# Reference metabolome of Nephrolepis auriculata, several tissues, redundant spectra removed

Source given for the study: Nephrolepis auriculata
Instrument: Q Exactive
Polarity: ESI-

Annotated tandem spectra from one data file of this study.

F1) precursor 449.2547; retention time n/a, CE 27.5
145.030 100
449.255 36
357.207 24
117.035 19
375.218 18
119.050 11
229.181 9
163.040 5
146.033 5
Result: The ion is C25H37O7-. Confidence 1.00.
Fragment ions: 117.035 C8H5O- | 119.050 C8H7O- | 145.030 C9H5O2- | 163.040 C9H7O3- | 229.181 C13H25O3- | 357.207 C22H29O4- loss of C3H8O3 | 449.255 C25H37O7- (precursor)

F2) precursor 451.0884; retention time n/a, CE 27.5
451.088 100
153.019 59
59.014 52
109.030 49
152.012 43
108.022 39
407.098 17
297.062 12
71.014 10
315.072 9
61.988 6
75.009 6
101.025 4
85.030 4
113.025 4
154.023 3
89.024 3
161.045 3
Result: The ion is C20H19O12-. Confidence 1.00.
Fragment ions: 59.014 C2H3O2- | 71.014 C3H3O2- | 75.009 C2H3O3- | 85.030 C4H5O2- | 89.024 C3H5O3- | 101.025 C4H5O3- | 108.022 C6H4O2-• | 109.030 C6H5O2- | 113.025 C5H5O3- | 152.012 C7H4O4-• | 153.019 C7H5O4- | 161.045 C6H9O5- | 297.062 C13H13O8- | 315.072 C13H15O9- | 451.088 C20H19O12- (precursor)

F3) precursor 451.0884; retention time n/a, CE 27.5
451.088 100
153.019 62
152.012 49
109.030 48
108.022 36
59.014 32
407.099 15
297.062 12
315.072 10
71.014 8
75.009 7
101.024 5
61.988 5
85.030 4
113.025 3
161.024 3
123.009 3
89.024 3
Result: Ion C20H19O12-, likely [M-H]- of C20H20O12; structure open. Confidence 1.00.
Ranked candidates for C20H20O12 [M-H]-: O=C(O)c1cc(OC2OC(COC(=O)c3cc(O)ccc3O)C(O)C(O)C2O)ccc1O (in silico): 0.13 | O=C(OCC1OC(Oc2ccc(O)cc2C(=O)O)C(O)C(O)C1O)c1cc(O)ccc1O: 0.11 | something else: 0.76
Fragment ions: 59.014 C2H3O2- | 71.014 C3H3O2- | 75.009 C2H3O3- | 85.030 C4H5O2- | 89.024 C3H5O3- | 101.024 C4H5O3- | 108.022 C6H4O2-• | 109.030 C6H5O2- | 113.025 C5H5O3- | 152.012 C7H4O4-• | 153.019 C7H5O4- | 161.024 C9H5O3- | 297.062 C13H13O8- | 407.099 C19H19O10- loss of CO2 | 451.088 C20H19O12- (precursor)

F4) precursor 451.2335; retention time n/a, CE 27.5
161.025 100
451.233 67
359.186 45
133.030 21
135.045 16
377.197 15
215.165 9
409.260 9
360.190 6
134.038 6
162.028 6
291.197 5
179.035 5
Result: The ion is C24H35O8-. Likely class: Cinnamic acids and derivatives. Confidence 1.00.
Fragment ions: 133.030 C8H5O2- | 135.045 C8H7O2- | 161.025 C9H5O3- | 179.035 C9H7O4- | 215.165 C12H23O3- | 291.197 C18H27O3- | 359.186 C21H27O5- loss of C3H8O3 | 377.197 C21H29O6- loss of C3H6O2 | 451.233 C24H35O8- (precursor)

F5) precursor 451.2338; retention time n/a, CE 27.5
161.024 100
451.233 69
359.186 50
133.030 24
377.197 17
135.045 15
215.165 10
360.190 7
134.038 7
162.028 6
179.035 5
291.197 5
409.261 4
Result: The ion is C24H35O8-. Likely class: Cinnamic acids and derivatives. Confidence 1.00.
Fragment ions: 133.030 C8H5O2- | 135.045 C8H7O2- | 161.024 C9H5O3- | 179.035 C9H7O4- | 215.165 C12H23O3- | 291.197 C18H27O3- | 451.233 C24H35O8- (precursor)

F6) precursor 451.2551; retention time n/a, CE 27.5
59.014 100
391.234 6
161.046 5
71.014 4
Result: The ion is C21H39O10-. Confidence 0.99.
Fragment ions: 59.014 C2H3O2- | 71.014 C3H3O2- | 161.046 C6H9O5- | 391.234 C19H35O8- loss of C2H4O2

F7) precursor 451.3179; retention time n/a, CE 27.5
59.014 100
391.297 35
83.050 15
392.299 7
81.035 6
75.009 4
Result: Formula only (level 4): ion C25H43N2O5-; adduct uncertain.
Fragment ions: 59.014 C2H3O2- | 75.009 C2H3O3- | 81.035 C5H5O- | 83.050 C5H7O- | 391.297 C23H39N2O3- loss of C2H4O2

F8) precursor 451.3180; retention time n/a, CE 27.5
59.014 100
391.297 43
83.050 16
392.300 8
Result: Precursor ion composition C25H43N2O5-; no structure assigned.
Fragment ions: 59.014 C2H3O2- | 83.050 C5H7O- | 391.297 C23H39N2O3- loss of C2H4O2
